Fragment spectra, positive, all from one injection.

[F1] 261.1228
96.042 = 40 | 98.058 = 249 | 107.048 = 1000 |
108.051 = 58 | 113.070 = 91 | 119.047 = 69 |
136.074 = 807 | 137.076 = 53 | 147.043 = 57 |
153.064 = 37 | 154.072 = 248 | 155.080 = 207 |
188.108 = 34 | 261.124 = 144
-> Fragment formulas: 155.080 C7H11N2O2+, 136.074 C8H10NO+, 119.047 C8H7O+, 113.070 C5H9N2O+, 107.048 C7H7O+, 98.058 C5H8NO+. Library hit: cyclo(tyrosyl-prolyl); C14H16N2O3; [M+H]+; c1cc(O)ccc1CC1NC(=O)C2CCCN2C1=O. Retention 107 s.

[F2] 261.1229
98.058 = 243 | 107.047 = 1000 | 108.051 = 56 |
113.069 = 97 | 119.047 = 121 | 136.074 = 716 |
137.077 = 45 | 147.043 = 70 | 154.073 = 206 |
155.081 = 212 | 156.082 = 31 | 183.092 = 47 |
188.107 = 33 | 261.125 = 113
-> Level 2: cyclo(tyrosyl-prolyl) | C14H16N2O3 | [M+H]+ | O=C1NC(Cc2ccc(O)cc2)C(=O)N2CCCC12. Retention 108 s.

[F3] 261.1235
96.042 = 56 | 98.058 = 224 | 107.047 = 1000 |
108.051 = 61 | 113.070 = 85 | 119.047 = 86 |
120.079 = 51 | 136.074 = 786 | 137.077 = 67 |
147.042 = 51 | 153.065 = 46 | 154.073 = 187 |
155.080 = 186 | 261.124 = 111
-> Level 2: cyclo(tyrosyl-prolyl) | C14H16N2O3 | [M+H]+ | c1cc(O)ccc1CC1NC(=O)C2CCCN2C1=O. Retention 129 s.

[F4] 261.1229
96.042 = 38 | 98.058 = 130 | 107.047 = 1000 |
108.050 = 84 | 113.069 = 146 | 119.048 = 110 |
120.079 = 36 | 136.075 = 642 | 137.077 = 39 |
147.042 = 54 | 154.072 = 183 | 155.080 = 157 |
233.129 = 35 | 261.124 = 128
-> C14H16N2O3, seen as [M+H]+. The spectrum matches cyclo(tyrosyl-prolyl), O=C1NC(Cc2ccc(O)cc2)C(=O)N2CCCC12 (MSI level 2). Retention 131 s.

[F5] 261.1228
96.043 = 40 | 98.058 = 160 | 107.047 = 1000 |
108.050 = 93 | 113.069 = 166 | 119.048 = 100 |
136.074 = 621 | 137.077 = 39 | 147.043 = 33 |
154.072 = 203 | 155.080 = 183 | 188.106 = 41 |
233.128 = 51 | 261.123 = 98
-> Peaks explained: 136.074 C8H10NO+, 107.047 C7H7O+. [M+H]+ of cyclo(tyrosyl-prolyl) (C14H16N2O3); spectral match. N1C(=O)C2CCCN2C(=O)C1Cc1ccc(O)cc1. Retention 132 s.

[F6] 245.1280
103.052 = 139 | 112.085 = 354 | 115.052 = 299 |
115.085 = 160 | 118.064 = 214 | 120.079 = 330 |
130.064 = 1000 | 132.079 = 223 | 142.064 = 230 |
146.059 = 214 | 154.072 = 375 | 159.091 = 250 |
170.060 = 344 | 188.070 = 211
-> Peaks explained: 170.060 C11H8NO+, 130.064 C9H8N+. Likely formula C14H16N2O2 ([M+H]+, ion C14H17N2O2+). (p = 0.94). Retention 267 s.
Possible structures for C14H16N2O2 [M+H]+ (probability): cyclo(L-Phe-D-Pro), O=C1NC(Cc2ccccc2)C(=O)N2CCCC12, p=0.13; other, p=0.87

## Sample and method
Species: Photorhabdus
Acquired on: impact
Preparation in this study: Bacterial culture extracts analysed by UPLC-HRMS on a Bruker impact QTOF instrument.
Project: Xenorhabdus Photorhabdus GoetheUni
Tags: Xenorhabdus, Photorhabus
MassIVE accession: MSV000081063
